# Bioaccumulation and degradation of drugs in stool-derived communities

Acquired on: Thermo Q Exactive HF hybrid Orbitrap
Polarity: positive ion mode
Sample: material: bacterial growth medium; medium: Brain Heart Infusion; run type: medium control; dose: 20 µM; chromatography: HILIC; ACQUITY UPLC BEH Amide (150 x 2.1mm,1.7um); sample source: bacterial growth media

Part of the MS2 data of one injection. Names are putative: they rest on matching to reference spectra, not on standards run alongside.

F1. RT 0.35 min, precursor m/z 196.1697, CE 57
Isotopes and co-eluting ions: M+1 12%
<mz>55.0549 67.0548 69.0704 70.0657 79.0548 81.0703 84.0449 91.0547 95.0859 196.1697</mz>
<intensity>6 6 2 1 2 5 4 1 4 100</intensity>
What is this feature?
Ion C12H22NO+, likely [M+H]+ of C12H21NO; structure open. (p = 0.74).
Assigned peaks: 55.0549 C4H7+; 67.0548 C5H7+; 69.0704 C5H9+; 70.0657 C4H8N+; 79.0548 C6H7+; 81.0703 C6H9+; 84.0449 C4H6NO+; 91.0547 C7H7+; 95.0859 C7H11+; 196.1697 C12H22NO+ (precursor)
Possible structures for C12H21NO [M+H]+ (probability): 5-[(E)-oct-1-enyl]pyrrolidin-2-one, CCCCCCC=CC1CCC(=O)N1: 0.16; not listed: 0.84

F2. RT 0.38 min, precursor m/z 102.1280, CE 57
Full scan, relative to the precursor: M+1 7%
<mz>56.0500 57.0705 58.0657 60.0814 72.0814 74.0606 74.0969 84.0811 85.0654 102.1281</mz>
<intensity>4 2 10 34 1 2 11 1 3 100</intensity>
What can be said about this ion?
The ion is C6H16N+. (p = 1.00).
Assigned peaks: 57.0705 C4H9+ (C2H7N lost); 58.0657 C3H8N+ (C3H8 lost); 60.0814 C3H10N+ (C3H6 lost); 72.0814 C4H10N+ (C2H6 lost); 74.0969 C4H12N+ (C2H4 lost); 102.1281 C6H16N+ (precursor)

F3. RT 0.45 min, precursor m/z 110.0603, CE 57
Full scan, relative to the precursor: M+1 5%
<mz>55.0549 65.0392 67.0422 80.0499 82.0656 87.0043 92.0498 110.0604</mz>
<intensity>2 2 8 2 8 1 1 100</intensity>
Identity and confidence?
The ion is C6H8NO+. May be an in-source fragment. (p = 1.00).
Assigned peaks: 55.0549 C4H7+ (C2HNO lost); 65.0392 C5H5+ (CH3NO lost); 80.0499 C5H6N+ (CH2O lost); 82.0656 C5H8N+ (CO lost); 92.0498 C6H6N+ (H2O lost); 110.0604 C6H8NO+ (precursor)

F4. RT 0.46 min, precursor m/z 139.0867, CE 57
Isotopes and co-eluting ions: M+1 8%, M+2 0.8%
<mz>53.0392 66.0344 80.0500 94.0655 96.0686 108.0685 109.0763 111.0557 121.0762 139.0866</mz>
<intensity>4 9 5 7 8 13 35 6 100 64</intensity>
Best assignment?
Ion C7H11N2O+, likely [M+H]+ of C7H10N2O; structure open. (p = 0.90).
Assigned peaks: 53.0392 C4H5+ (C3H6N2O lost); 66.0344 C4H4N+ (C3H7NO lost); 80.0500 C5H6N+ (C2H5NO lost); 94.0655 C6H8N+ (CH3NO lost); 108.0685 C6H8N2+•; 109.0763 C6H9N2+ (CH2O lost); 111.0557 C5H7N2O+ (C2H4 lost); 121.0762 C7H9N2+ (H2O lost); 139.0866 C7H11N2O+ (precursor)
Possible structures for C7H10N2O [M+H]+ (probability): 2-(3-methylpyrazin-2-yl)ethanol, Cc1nccnc1CCO: 0.30; 2-(6-methylpyrazin-2-yl)ethanol, Cc1cncc(CCO)n1: 0.21; 2-(5-methylpyrazin-2-yl)ethanol, Cc1cnc(CCO)cn1: 0.05; 3-(2-methyl-1H-imidazol-5-yl)prop-2-en-1-ol, Cc1ncc(C=CCO)[nH]1: 0.03; not listed: 0.41

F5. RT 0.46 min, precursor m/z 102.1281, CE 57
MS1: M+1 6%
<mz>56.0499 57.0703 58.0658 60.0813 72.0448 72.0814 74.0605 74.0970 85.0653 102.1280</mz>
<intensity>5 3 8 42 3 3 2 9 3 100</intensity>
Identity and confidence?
The ion is C6H16N+. (p = 0.99).
Assigned peaks: 57.0703 C4H9+ (C2H7N lost); 58.0658 C3H8N+ (C3H8 lost); 60.0813 C3H10N+ (C3H6 lost); 72.0814 C4H10N+ (C2H6 lost); 74.0970 C4H12N+ (C2H4 lost); 102.1280 C6H16N+ (precursor)

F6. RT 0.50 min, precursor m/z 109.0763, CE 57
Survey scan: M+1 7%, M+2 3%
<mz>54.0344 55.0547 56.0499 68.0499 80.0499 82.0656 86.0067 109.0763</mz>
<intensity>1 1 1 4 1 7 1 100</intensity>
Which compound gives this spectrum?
The ion is C6H9N2+. (p = 1.00).
Assigned peaks: 54.0344 C3H4N+ (C3H5N lost); 55.0547 C4H7+ (C2H2N2 lost); 56.0499 C3H6N+ (C3H3N lost); 68.0499 C4H6N+ (C2H3N lost); 80.0499 C5H6N+ (CH3N lost); 82.0656 C5H8N+ (HCN lost); 109.0763 C6H9N2+ (precursor)

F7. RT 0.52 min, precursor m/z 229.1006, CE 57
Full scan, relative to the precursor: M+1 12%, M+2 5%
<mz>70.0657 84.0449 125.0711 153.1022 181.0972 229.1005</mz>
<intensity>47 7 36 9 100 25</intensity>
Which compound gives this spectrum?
The ion is C10H17N2O2S+. (p = 1.00).
Assigned peaks: 70.0657 C4H8N+; 84.0449 C4H6NO+; 125.0711 C6H9N2O+; 153.1022 C8H13N2O+ (C2H4OS lost); 181.0972 C9H13N2O2+ (CH4S lost); 229.1005 C10H17N2O2S+ (precursor)

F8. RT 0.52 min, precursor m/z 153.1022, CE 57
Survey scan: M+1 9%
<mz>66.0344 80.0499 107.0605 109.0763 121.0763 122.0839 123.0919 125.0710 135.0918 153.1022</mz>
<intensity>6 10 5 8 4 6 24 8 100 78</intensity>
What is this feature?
The ion is C8H13N2O+. (p = 1.00).
Assigned peaks: 66.0344 C4H4N+ (C4H9NO lost); 80.0499 C5H6N+ (C3H7NO lost); 107.0605 C6H7N2+ (C2H6O lost); 109.0763 C6H9N2+ (C2H4O lost); 123.0919 C7H11N2+ (CH2O lost); 125.0710 C6H9N2O+ (C2H4 lost); 135.0918 C8H11N2+ (H2O lost); 153.1022 C8H13N2O+ (precursor)

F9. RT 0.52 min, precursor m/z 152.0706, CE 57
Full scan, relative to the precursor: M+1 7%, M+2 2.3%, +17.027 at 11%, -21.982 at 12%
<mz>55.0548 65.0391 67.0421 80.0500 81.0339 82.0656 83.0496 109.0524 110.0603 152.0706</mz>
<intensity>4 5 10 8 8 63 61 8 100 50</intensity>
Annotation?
The ion is C8H10NO2+. (p = 1.00).
Assigned peaks: 55.0548 C4H7+ (C4H3NO2 lost); 65.0391 C5H5+ (C3H5NO2 lost); 80.0500 C5H6N+ (C3H4O2 lost); 81.0339 C5H5O+ (C3H5NO lost); 82.0656 C5H8N+ (C3H2O2 lost); 83.0496 C5H7O+ (C3H3NO lost); 110.0603 C6H8NO+ (C2H2O lost); 152.0706 C8H10NO2+ (precursor)

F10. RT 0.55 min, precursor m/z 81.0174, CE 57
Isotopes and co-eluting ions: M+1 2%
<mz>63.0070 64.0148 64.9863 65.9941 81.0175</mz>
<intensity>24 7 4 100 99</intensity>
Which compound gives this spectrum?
Not annotated.

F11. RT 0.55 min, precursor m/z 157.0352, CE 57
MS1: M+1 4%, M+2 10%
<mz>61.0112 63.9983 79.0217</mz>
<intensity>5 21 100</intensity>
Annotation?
The ion is C4H13O2S2+. (p = 0.98).
Assigned peaks: 61.0112 C2H5S+ (C2H8O2S lost); 79.0217 C2H7OS+ (C2H6OS lost)

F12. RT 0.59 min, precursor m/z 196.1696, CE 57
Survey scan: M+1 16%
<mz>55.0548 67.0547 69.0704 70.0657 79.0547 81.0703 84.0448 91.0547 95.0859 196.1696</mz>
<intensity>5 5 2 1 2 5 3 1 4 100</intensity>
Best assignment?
Ion C12H22NO+, likely [M+H]+ of C12H21NO; structure open. (p = 0.74).
Assigned peaks: 55.0548 C4H7+; 67.0547 C5H7+; 69.0704 C5H9+; 70.0657 C4H8N+; 79.0547 C6H7+; 81.0703 C6H9+; 84.0448 C4H6NO+; 91.0547 C7H7+; 95.0859 C7H11+; 196.1696 C12H22NO+ (precursor)
Possible structures for C12H21NO [M+H]+ (probability): 5-[(E)-oct-1-enyl]pyrrolidin-2-one, CCCCCCC=CC1CCC(=O)N1: 0.16; not listed: 0.84

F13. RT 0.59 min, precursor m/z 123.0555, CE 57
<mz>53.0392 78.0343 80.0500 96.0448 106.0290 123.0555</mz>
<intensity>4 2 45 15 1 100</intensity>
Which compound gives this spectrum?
[M+H]+, C6H6N2O, NC(=O)c1cccnc1, Nicotinamide [level 2].
Assigned peaks: 53.0392 C4H5+ (C2H2N2O lost); 78.0343 C5H4N+ (CH3NO lost); 80.0500 C5H6N+ (HNCO lost); 96.0448 C5H6NO+ (HCN lost); 106.0290 C6H4NO+ (NH3 lost); 123.0555 C6H7N2O+ (precursor)

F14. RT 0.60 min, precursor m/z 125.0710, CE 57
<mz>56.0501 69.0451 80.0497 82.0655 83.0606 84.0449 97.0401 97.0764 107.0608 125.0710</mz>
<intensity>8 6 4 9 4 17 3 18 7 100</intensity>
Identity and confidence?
The ion is C6H9N2O+. (p = 1.00).
Assigned peaks: 56.0501 C3H6N+ (C3H3NO lost); 69.0451 C3H5N2+ (C3H4O lost); 80.0497 C5H6N+ (CH3NO lost); 82.0655 C5H8N+ (HNCO lost); 83.0606 C4H7N2+ (C2H2O lost); 84.0449 C4H6NO+ (C2H3N lost); 97.0401 C4H5N2O+ (C2H4 lost); 97.0764 C5H9N2+ (CO lost); 107.0608 C6H7N2+ (H2O lost); 125.0710 C6H9N2O+ (precursor)

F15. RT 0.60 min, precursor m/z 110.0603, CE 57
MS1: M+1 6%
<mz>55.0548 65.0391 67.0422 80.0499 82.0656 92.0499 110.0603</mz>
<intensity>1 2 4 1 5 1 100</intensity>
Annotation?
Ion C6H8NO+, likely [M+H]+ of C6H7NO; structure open. (p = 0.97).
Assigned peaks: 55.0548 C4H7+ (C2HNO lost); 65.0391 C5H5+ (CH3NO lost); 80.0499 C5H6N+ (CH2O lost); 82.0656 C5H8N+ (CO lost); 92.0499 C6H6N+ (H2O lost); 110.0603 C6H8NO+ (precursor)
Possible structures for C6H7NO [M+H]+ (probability): 3-Hydroxy-2-methylpyridine, Cc1ncccc1O: 0.28; 6-Methyl-3-hydroxypyridine, Cc1ccc(O)cn1: 0.04; not listed: 0.68

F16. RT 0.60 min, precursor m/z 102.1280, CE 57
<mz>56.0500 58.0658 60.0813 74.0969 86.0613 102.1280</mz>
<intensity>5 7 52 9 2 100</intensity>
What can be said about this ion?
The ion is C6H16N+. (p = 1.00).
Assigned peaks: 58.0658 C3H8N+ (C3H8 lost); 60.0813 C3H10N+ (C3H6 lost); 74.0969 C4H12N+ (C2H4 lost); 102.1280 C6H16N+ (precursor)

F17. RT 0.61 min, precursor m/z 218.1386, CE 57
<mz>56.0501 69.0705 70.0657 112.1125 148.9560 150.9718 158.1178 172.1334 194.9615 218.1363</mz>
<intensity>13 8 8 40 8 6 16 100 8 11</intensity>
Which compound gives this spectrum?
The ion is C10H20NO4+. (p = 1.00).
Assigned peaks: 56.0501 C3H6N+; 69.0705 C5H9+; 70.0657 C4H8N+; 112.1125 C7H14N+; 158.1178 C8H16NO2+ (C2H4O2 lost); 172.1334 C9H18NO2+ (CH2O2 lost)

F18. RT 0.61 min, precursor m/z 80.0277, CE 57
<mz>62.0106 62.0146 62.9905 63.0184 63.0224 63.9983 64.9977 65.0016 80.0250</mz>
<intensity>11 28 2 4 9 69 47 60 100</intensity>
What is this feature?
Unknown.

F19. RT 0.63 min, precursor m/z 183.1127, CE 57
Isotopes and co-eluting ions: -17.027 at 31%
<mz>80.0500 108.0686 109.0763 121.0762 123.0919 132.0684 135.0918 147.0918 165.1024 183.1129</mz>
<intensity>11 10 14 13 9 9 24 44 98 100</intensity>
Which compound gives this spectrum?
Ion C9H15N2O2+, likely [M+H]+ of C9H14N2O2; structure open. (p = 0.97).
Assigned peaks: 80.0500 C5H6N+; 109.0763 C6H9N2+ (C3H6O2 lost); 121.0762 C7H9N2+ (C2H6O2 lost); 123.0919 C7H11N2+ (C2H4O2 lost); 135.0918 C8H11N2+ (CH4O2 lost); 147.0918 C9H11N2+ (2 H2O lost); 165.1024 C9H13N2O+ (H2O lost); 183.1129 C9H15N2O2+ (precursor)

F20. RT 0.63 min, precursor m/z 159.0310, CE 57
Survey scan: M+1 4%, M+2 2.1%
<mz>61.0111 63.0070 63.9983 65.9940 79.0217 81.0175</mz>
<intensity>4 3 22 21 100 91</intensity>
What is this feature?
Not annotated.
